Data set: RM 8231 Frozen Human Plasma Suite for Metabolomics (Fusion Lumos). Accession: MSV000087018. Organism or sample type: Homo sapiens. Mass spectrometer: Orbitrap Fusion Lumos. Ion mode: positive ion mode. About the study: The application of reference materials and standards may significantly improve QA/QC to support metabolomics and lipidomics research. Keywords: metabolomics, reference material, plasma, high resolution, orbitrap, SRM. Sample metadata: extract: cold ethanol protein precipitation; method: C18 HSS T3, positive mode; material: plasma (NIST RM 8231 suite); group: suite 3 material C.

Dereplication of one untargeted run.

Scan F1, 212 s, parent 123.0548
51.0226; I=1
53.0382; I=9 "C4H5+ (C2H2N2O lost)"
55.0175; I=1
55.0539; I=1
67.0537; I=4
68.0490; I=1 "C4H6N+ (C2HNO lost)"
72.9366; I=4
78.0333; I=2 "C5H4N+ (CH3NO lost)"
79.0413; I=1
79.0536; I=2
80.0489; I=94 "C5H6N+ (HNCO lost)"
81.0693; I=3
90.9470; I=2
95.0485; I=29
95.0848; I=1
96.0437; I=30 "C5H6NO+ (HCN lost)"
105.0026; I=3
105.0440; I=6 "C6H5N2+ (H2O lost)"
106.0280; I=3 "C6H4NO+ (NH3 lost)"
108.9577; I=1
123.0545; I=100 "precursor"
Best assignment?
C6H6N2O, [M+H]+: Nicotinamide or an isomer (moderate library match). NC(=O)c1cccnc1 The spectrum does not separate it from Isonicotinamide (NC(=O)c1ccncc1). (Pyridines and derivatives)

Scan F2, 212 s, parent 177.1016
56.9644; I=16
70.0646; I=3 "C4H8N+"
79.0537; I=1
80.0489; I=100 "C5H6N+ (C5H7NO lost)"
84.9591; I=10
91.0537; I=2
93.0692; I=2
98.0594; I=31 "C5H8NO+ (C5H5N lost)"
98.9747; I=3
98.9859; I=1
100.9906; I=1
102.9694; I=1
105.0694; I=1
112.9903; I=1
116.9853; I=1
116.9966; I=1
118.0645; I=3 "C8H8N+ (C2H5NO lost)"
120.0803; I=2 "C8H10N+ (C2H3NO lost)"
131.0010; I=5
131.0183; I=2
146.0594; I=6 "C9H8NO+ (CH5N lost)"
149.0116; I=8
149.0699; I=1 "C8H9N2O+ (C2H4 lost)"
159.0914; I=1
167.0226; I=2
177.1017; I=85 "precursor"
Annotation?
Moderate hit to cotinine, CN1C(=O)CCC1c1cccnc1; C10H12N2O as [M+H]+. The formula is firmer than the structure.

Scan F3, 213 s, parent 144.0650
53.0383; I=7 "C4H5+ (C2H5NO3 lost)"
55.0175; I=4 "C3H3O+ (C3H7NO2 lost)"
55.0538; I=14 "C4H7+ (C2H3NO3 lost)"
55.9340; I=5
56.0491; I=26 "C3H6N+ (C3H4O3 lost)"
56.9644; I=6
57.0331; I=5 "C3H5O+ (C3H5NO2 lost)"
58.0647; I=23 "C3H8N+ (C3H2O3 lost)"
59.0725; I=16
60.0440; I=4
68.0490; I=4 "C4H6N+ (C2H4O3 lost)"
69.0331; I=4 "C4H5O+ (C2H5NO2 lost)"
69.0693; I=26 "C5H9+ (CHNO3 lost)"
70.0363; I=4
70.0646; I=53 "C4H8N+ (C2H2O3 lost)"
72.0439; I=5 "C3H6NO+ (C3H4O2 lost)"
80.0489; I=4 "C5H6N+ (CH2O2 + H2O lost)"
81.0329; I=4 "C5H5O+ (CH5NO2 lost)"
84.0438; I=17 "C4H6NO+ (C2H4O2 lost)"
84.0801; I=81
84.9591; I=4
85.0278; I=17 "C4H5O2+ (C2H5NO lost)"
86.0960; I=4
88.0387; I=34 "C3H6NO2+ (C3H4O lost)"
96.0435; I=7 "C5H6NO+ (CH4O2 lost)"
98.0593; I=100 "C5H8NO+ (CH2O2 lost)"
98.0957; I=67
102.0545; I=4
115.0533; I=5
116.1063; I=6
117.0691; I=4
126.0542; I=8 "C6H8NO2+ (H2O lost)"
129.0778; I=14
129.9849; I=8
129.9955; I=4
144.0648; I=36 "precursor"
Identity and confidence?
Composition C6H10NO3+; not identified further.

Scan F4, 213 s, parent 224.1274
56.9643; I=16
58.0647; I=27 "C3H8N+"
60.0803; I=11 "C3H10N+"
65.0000; I=4
73.0462; I=4
79.0536; I=29 "C6H7+"
91.0534; I=21 "C7H7+"
93.0691; I=100 "C7H9+"
95.0486; I=10 "C6H7O+"
101.9492; I=11
105.0443; I=5
119.0484; I=16 "C8H7O+"
119.9594; I=5
121.0639; I=32 "C8H9O+"
124.0744; I=4 "C7H10NO+"
147.0907; I=6
151.0638; I=4
165.0539; I=53 "C9H9O3+ (C3H9N lost)"
166.9456; I=6
208.0308; I=5
209.0092; I=5
210.0116; I=26
224.1274; I=45 "precursor"
What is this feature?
Composition C12H18NO3+; not identified further.
Chance of each structure for C12H18NO3 [M]+: tyrosine betaine, C[N+](C)(C)C(Cc1ccc(O)cc1)C(=O)O, p=0.10; C[N+](C)(C)CC(OC(=O)O)c1ccccc1 (in silico), p=0.05; not listed, p=0.85

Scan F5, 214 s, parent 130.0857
55.0538; I=13 "C4H7+ (C2H5NO2 lost)"
55.9342; I=1
56.0491; I=18 "C3H6N+ (C3H6O2 lost)"
56.9645; I=1
57.0331; I=2
57.0697; I=1
58.0648; I=1
67.0537; I=3
70.0646; I=4
71.0486; I=2
72.0802; I=3
73.0517; I=1
82.0645; I=3
84.0437; I=45 "C4H6NO+ (C2H6O lost)"
84.0801; I=100 "C5H10N+ (CH2O2 lost)"
95.0486; I=2
102.0905; I=3
103.0534; I=4
111.9844; I=4
112.0747; I=2
115.0532; I=2
130.0855; I=11 "precursor"
Annotation?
Composition C6H12NO2+; not identified further.

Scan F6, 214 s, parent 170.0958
55.0540; I=3 "C4H7+"
55.9340; I=7
56.0493; I=3
56.9645; I=7
57.0332; I=2
58.0647; I=3
65.0382; I=5 "C5H5+"
68.0490; I=4 "C4H6N+"
70.0646; I=10 "C4H8N+"
72.0443; I=3
79.0535; I=4 "C6H7+ (C6H5N lost)"
80.0490; I=8 "C5H6N+ (C7H6 lost)"
82.0647; I=4 "C5H8N+ (C7H4 lost)"
84.0801; I=3
86.0597; I=3
92.0488; I=47 "C6H6N+ (C6H6 lost)"
93.0566; I=79 "C6H7N+•"
96.0439; I=8
96.0802; I=8
98.0594; I=5
106.0647; I=4 "C7H8N+ (C5H4 lost)"
110.0592; I=9
112.0749; I=3
115.0533; I=3
124.0749; I=12
124.0839; I=3
124.1121; I=3
126.0539; I=3
128.0699; I=4
134.0592; I=3
142.0854; I=8
143.0855; I=3
152.0698; I=8
153.0693; I=6 "C12H9+ (NH3 lost)"
155.0861; I=3
170.0957; I=100 "precursor"
What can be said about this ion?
Composition C12H12N+; not identified further.

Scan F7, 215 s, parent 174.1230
51.9398; I=7
56.0492; I=14 "C3H6N+"
56.9422; I=6
56.9644; I=30
69.0331; I=9 "C4H5O+"
69.9826; I=7
71.0598; I=67 "C3H7N2+"
72.0805; I=7 "C4H10N+"
84.9592; I=19
86.0594; I=29 "C4H8NO+ (C3H8N2O lost)"
87.0434; I=84 "C4H7O2+ (C3H9N3 lost)"
88.0864; I=13 "C3H10N3+ (C4H6O2 lost)"
91.0536; I=9
104.0699; I=9 "C4H10NO2+ (C3H6N2 lost)"
114.0545; I=7 "C5H8NO2+ (C2H8N2 lost)"
118.0728; I=7
126.0542; I=6
128.0699; I=12 "C6H10NO2+ (CH6N2 lost)"
128.1062; I=16
130.0640; I=8
131.0721; I=9
131.9812; I=8
145.9966; I=11
146.0595; I=14
159.0673; I=21
174.1232; I=100 "precursor"
Which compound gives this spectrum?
Likely formula C7H15N3O2 ([M+H]+, ion C7H16N3O2+). Likely class: Carboxylic acids and derivatives.
Chance of each structure for C7H15N3O2 [M+H]+: CN=C(NC)NCCCC(=O)O (in silico), p=0.21; not listed, p=0.79

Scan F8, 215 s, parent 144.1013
53.0382; I=6 "C4H5+ (C3H9NO2 lost)"
55.0176; I=4 "C3H3O+ (C4H11NO lost)"
55.0539; I=18 "C4H7+ (C3H7NO2 lost)"
56.0491; I=24 "C3H6N+ (C4H8O2 lost)"
56.9645; I=5
57.0332; I=5 "C3H5O+ (C4H9NO lost)"
58.0283; I=3
58.0647; I=10 "C3H8N+ (C4H6O2 lost)"
59.0726; I=3
60.0440; I=5 "C2H6NO+ (C5H8O lost)"
68.0489; I=6 "C4H6N+ (C3H8O2 lost)"
69.0329; I=3
69.0693; I=30 "C5H9+ (C2H5NO2 lost)"
70.0363; I=5
70.0646; I=56 "C4H8N+ (C3H6O2 lost)"
72.0441; I=3
80.0490; I=4 "C5H6N+ (C2H8O2 lost)"
81.0330; I=4
81.0693; I=3
84.0437; I=22 "C4H6NO+ (C3H8O lost)"
84.0802; I=33 "C5H10N+ (C2H4O2 lost)"
85.0278; I=7 "C4H5O2+ (C3H9N lost)"
86.0957; I=6 "C5H12N+ (C2H2O2 lost)"
88.0387; I=36 "C3H6NO2+ (C4H8 lost)"
96.0437; I=8 "C5H6NO+ (C2H8O lost)"
98.0593; I=100 "C5H8NO+ (C2H6O lost)"
98.0957; I=75 "C6H12N+ (CH2O2 lost)"
102.0541; I=3
115.0540; I=5
116.1060; I=6 "C6H14NO+ (CO lost)"
117.0692; I=4
126.0543; I=10
129.0784; I=3
129.9845; I=5
129.9947; I=4
144.1010; I=28 "precursor"
Annotation?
Composition C7H14NO2+; not identified further.
